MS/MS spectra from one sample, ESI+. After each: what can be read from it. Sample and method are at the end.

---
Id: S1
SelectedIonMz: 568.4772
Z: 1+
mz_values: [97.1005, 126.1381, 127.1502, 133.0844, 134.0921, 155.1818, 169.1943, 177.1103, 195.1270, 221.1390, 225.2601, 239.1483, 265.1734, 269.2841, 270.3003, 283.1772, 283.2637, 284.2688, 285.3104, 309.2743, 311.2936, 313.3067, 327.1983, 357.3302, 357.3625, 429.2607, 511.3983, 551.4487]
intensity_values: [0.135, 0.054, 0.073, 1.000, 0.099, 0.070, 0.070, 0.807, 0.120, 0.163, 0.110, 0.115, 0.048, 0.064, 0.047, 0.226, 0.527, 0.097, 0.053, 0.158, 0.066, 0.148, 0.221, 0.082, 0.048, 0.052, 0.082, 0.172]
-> Ion C30H66NO8+, likely [M+NH4]+ of C30H62O8; structure open. (p = 0.93). Retention 8.0 min.
Chance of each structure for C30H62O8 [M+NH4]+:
CCCCCCCCCCCCCCCCOCCOCCOCCOCCOCCOCCOCCO (0.48)
none of these (0.52)
Annotated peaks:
m/z 97.1005 C7H13+
m/z 169.1943 C12H25+
m/z 239.1483 C10H23O6+
m/z 269.2841 C18H37O+
m/z 283.2637 C18H35O2+
m/z 311.2936 C20H39O2+
m/z 327.1983 C14H31O8+
m/z 551.4487 C30H63O8+

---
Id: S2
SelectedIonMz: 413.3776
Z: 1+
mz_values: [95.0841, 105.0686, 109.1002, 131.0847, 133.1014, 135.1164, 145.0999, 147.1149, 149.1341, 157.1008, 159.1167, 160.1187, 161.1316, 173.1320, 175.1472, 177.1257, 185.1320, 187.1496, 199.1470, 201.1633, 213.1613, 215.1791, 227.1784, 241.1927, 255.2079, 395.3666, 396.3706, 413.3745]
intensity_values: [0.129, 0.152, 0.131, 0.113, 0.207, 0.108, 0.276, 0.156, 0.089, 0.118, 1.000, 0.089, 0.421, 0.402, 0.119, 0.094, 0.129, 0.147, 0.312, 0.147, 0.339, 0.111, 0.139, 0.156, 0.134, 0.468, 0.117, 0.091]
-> Composition C29H49O+; not identified further. Likely class: Steroids and steroid derivatives. (p = 0.99). Retention 8.5 min.
Annotated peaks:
m/z 95.0841 C7H11+
m/z 105.0686 C8H9+
m/z 109.1002 C8H13+
m/z 131.0847 C10H11+
m/z 133.1014 C10H13+
m/z 135.1164 C10H15+
m/z 145.0999 C11H13+
m/z 157.1008 C12H13+
m/z 159.1167 C12H15+
m/z 161.1316 C12H17+
m/z 173.1320 C13H17+
m/z 175.1472 C13H19+
m/z 177.1257 C12H17O+
m/z 185.1320 C14H17+
m/z 199.1470 C15H19+
m/z 201.1633 C15H21+
m/z 215.1791 C16H23+
m/z 227.1784 C17H23+
m/z 241.1927 C18H25+
m/z 395.3666 C29H47+
m/z 413.3745 precursor

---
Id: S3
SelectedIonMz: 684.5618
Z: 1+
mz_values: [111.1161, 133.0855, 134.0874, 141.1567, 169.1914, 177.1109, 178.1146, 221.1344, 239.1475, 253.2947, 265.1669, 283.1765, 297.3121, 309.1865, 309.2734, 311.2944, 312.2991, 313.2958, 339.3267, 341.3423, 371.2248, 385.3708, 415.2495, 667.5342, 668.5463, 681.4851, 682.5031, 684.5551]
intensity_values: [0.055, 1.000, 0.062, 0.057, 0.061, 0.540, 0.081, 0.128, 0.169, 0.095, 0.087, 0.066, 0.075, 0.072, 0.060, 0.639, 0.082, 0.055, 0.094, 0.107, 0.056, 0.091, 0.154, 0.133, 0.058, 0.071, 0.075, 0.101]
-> Ion C36H78NO10+, likely [M+NH4]+ of C36H74O10; structure open. (p = 0.94). Retention 8.5 min.
Chance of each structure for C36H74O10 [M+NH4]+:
CCCCCCCCCCCCCCCCCCOCCOCCOCCOCCOCCOCCOCCOCCOCCO (0.50)
none of these (0.50)
Annotated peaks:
m/z 111.1161 C8H15+
m/z 239.1475 C10H23O6+
m/z 297.3121 C20H41O+
m/z 311.2944 C20H39O2+
m/z 339.3267 C22H43O2+
m/z 341.3423 C22H45O2+
m/z 371.2248 C16H35O9+
m/z 415.2495 C18H39O10+
m/z 667.5342 C36H75O10+
m/z 684.5551 precursor

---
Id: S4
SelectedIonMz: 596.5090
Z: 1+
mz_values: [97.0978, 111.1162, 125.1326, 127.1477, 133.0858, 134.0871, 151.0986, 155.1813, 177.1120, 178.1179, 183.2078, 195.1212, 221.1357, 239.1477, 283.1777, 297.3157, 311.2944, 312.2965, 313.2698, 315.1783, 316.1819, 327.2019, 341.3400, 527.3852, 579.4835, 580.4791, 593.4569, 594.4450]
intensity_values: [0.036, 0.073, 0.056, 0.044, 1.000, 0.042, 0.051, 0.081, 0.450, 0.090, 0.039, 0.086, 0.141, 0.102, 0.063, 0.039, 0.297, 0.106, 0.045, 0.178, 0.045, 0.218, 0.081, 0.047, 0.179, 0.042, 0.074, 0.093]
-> Ion C32H70NO8+, likely [M+NH4]+ of C32H66O8; structure open. (p = 0.94). Retention 8.5 min.
Chance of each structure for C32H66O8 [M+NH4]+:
CCCCCCCCCCCCCCCCCCOCCOCCOCCOCCOCCOCCOCCO (0.52)
none of these (0.48)
Annotated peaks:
m/z 111.1162 C8H15+
m/z 125.1326 C9H17+
m/z 127.1477 C9H19+
m/z 195.1212 C8H19O5+
m/z 239.1477 C10H23O6+
m/z 311.2944 C20H39O2+
m/z 327.2019 C14H31O8+
m/z 579.4835 C32H67O8+
m/z 580.4791 C31H66NO8+

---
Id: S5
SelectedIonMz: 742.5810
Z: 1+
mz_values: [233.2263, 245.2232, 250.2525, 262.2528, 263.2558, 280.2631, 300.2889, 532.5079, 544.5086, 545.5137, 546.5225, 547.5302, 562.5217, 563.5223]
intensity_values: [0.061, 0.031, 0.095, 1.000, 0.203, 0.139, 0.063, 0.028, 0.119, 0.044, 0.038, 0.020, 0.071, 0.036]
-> Ion C42H80NO9+, likely [M+H]+ of C42H79NO9; structure open. Likely class: Sphingolipids. (p = 1.00). Retention 9.1 min.
Annotated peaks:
m/z 233.2263 C17H29+
m/z 250.2525 C17H32N+
m/z 262.2528 C18H32N+
m/z 280.2631 C18H34NO+
m/z 300.2889 C18H38NO2+
m/z 544.5086 C36H66NO2+
m/z 562.5217 C36H68NO3+

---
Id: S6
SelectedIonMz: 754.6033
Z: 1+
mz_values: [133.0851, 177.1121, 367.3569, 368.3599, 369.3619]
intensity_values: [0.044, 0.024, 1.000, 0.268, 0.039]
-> Ion C40H84NO11+, likely [M+NH4]+ of C40H80O11; structure open. (p = 0.96). Retention 9.1 min.
Chance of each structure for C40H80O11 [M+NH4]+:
CCCCCCCCCCCCCCCCCCCCCC(=O)OCCOCCOCCOCCOCCOCCOCCOCCOCCO (in silico) (0.20)
none of these (0.80)
Annotated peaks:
m/z 367.3569 C24H47O2+

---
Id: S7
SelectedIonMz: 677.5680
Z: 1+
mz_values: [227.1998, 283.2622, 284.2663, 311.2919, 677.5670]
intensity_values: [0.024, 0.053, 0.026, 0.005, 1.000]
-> Ion C40H78NaO6+, likely [M+Na]+ of C40H78O6; structure open. Another ion of the same compound would help confirm this. (p = 0.91). Retention 10.0 min.
Annotated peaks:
m/z 227.1998 C14H27O2+
m/z 283.2622 C18H35O2+
m/z 311.2919 C20H39O2+
m/z 677.5670 precursor

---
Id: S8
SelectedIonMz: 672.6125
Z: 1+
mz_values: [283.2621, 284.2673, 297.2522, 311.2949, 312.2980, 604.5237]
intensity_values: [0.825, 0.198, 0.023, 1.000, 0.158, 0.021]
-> Ion C40H82NO6+, likely [M+NH4]+ of C40H78O6; structure open. (p = 0.96). Retention 10.1 min.
Chance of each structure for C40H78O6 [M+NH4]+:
2-[2-(2-hexadecanoyloxyethoxy)ethoxy]ethyl octadecanoate, CCCCCCCCCCCCCCCCCC(=O)OCCOCCOCCOC(=O)CCCCCCCCCCCCCCC (0.45)
CC(C)CCCCCCCCCCCCCCC(=O)OCCOCCOCCOC(=O)CCCCCCCCCCCCC(C)C (in silico) (0.04)
none of these (0.51)
Annotated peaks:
m/z 283.2621 C18H35O2+
m/z 311.2949 C20H39O2+

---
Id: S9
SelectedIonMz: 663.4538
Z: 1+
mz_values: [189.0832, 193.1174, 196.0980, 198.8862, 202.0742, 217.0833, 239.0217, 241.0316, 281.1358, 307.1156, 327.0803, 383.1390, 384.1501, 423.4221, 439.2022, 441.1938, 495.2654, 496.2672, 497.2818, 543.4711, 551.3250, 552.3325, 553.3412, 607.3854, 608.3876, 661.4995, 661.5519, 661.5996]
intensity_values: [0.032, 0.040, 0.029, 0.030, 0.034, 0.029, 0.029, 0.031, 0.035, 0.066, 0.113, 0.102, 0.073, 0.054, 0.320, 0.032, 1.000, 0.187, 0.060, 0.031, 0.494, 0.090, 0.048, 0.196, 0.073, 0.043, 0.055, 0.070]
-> Level 3: C42H63O4P | [M+H]+ | Tris(2,4-di-tert-butylphenyl)phosphate or isomer | CC(C)(C)c1ccc(OP(=O)(Oc2ccc(C(C)(C)C)cc2C(C)(C)C)Oc2ccc(C(C)(C)C)cc2C(C)(C)C)c(C(C)(C)C)c1. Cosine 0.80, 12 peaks. Retention 10.3 min.
Annotated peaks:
m/z 383.1390 C22H24O4P+
m/z 439.2022 C26H32O4P+
m/z 495.2654 C30H40O4P+
m/z 551.3250 C34H48O4P+

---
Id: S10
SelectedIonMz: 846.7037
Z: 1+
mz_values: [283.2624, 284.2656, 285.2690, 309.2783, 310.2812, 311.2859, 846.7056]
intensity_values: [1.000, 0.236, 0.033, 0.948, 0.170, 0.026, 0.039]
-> Ion C48H96NO10+, likely [M+NH4]+ of C48H92O10; structure open. (p = 0.90). Retention 11.3 min.
Chance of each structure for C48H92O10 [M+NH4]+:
CCCCCCCCC=CCCCCCCCC(=O)OCCOCCOCCOCCOCCOCCOCCOC(=O)CCCCCCCCCCCCCCC (in silico) (0.22)
none of these (0.78)
Annotated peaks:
m/z 283.2624 C18H35O2+
m/z 309.2783 C20H37O2+
m/z 846.7056 precursor

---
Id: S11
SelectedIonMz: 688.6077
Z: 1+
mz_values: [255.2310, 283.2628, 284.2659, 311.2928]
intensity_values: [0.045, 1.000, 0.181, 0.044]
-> Ion C40H82NO7+, likely [M+NH4]+ of C40H78O7; structure open. (p = 0.94). Retention 11.6 min.
Chance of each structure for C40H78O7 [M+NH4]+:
CCCCCCCCCCCCCCCC(=O)OCCOCCOCCOCCOC(=O)CCCCCCCCCCCCCCC (0.45)
CCCCCCCCCCCCCCCCCC(=O)OCCOCCOCCOCCOC(=O)CCCCCCCCCCCCC (in silico) (0.07)
none of these (0.48)
Annotated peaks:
m/z 255.2310 C16H31O2+
m/z 283.2628 C18H35O2+
m/z 311.2928 C20H39O2+

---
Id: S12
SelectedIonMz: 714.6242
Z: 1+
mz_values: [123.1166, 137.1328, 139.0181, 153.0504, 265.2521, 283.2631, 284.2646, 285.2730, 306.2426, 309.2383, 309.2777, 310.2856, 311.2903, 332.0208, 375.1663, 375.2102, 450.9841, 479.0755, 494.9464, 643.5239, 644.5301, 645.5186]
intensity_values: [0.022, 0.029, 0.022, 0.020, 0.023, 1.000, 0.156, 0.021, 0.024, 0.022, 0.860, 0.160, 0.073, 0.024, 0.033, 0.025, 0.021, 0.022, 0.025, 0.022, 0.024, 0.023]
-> Ion C42H84NO7+, likely [M+NH4]+ of C42H80O7; structure open. Likely class: Glycerolipids. (p = 0.93). Retention 11.7 min.
Chance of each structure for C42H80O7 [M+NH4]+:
CCCCCCCCC=CCCCCCCCC(=O)OCCOCCOCCOCCOC(=O)CCCCCCCCCCCCCCC (in silico) (0.24)
none of these (0.76)
Annotated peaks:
m/z 283.2631 C18H35O2+
m/z 309.2777 C20H37O2+

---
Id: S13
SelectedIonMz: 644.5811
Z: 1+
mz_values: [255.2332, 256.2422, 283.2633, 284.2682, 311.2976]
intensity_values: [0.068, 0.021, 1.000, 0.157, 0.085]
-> Ion C38H78NO6+, likely [M+NH4]+ of C38H74O6; structure open. (p = 0.98). Retention 11.8 min.
Chance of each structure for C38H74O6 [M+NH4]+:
2-[2-(2-hexadecanoyloxyethoxy)ethoxy]ethyl hexadecanoate, CCCCCCCCCCCCCCCC(=O)OCCOCCOCCOC(=O)CCCCCCCCCCCCCCC (0.48)
none of these (0.52)
Annotated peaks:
m/z 255.2332 C16H31O2+
m/z 283.2633 C18H35O2+

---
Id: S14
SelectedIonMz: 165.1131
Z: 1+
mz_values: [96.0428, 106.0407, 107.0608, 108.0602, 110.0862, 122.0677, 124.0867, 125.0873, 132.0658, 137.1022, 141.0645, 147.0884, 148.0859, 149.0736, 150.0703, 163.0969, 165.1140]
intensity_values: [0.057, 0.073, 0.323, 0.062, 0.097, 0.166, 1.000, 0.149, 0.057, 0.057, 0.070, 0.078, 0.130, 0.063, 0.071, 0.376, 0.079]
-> Composition C8H13N4+; not identified further. (p = 1.00). Retention 12.3 min.
Annotated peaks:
m/z 106.0407 C5H4N3+
m/z 107.0608 C6H7N2+
m/z 124.0867 C6H10N3+
m/z 148.0859 C8H10N3+
m/z 165.1140 precursor

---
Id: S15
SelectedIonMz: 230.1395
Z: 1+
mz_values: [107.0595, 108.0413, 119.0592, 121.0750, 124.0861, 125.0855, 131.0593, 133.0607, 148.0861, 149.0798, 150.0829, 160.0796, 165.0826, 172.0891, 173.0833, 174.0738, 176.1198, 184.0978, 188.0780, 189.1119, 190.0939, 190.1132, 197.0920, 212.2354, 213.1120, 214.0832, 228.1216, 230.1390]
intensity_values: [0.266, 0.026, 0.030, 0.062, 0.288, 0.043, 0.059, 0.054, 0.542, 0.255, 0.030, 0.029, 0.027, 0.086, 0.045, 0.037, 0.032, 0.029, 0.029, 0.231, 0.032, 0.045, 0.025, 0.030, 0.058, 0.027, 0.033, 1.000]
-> Composition C12H16N5+; not identified further. Likely class: Diazines. (p = 1.00). Retention 12.3 min.
Annotated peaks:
m/z 107.0595 C6H7N2+
m/z 119.0592 C7H7N2+
m/z 121.0750 C7H9N2+
m/z 124.0861 C6H10N3+
m/z 131.0593 C8H7N2+
m/z 148.0861 C8H10N3+
m/z 189.1119 C10H13N4+
m/z 213.1120 C12H13N4+
m/z 230.1390 precursor

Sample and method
Organism: Actinomycetes
Study design: Actinomycete strains were extracted with different solvents and profiled by LC-MS/MS to mine peptides and other novel compounds. The design compares extracts of several strains and extraction fractions.
Dataset: T ISH SEVEN STRAIN MODELLING
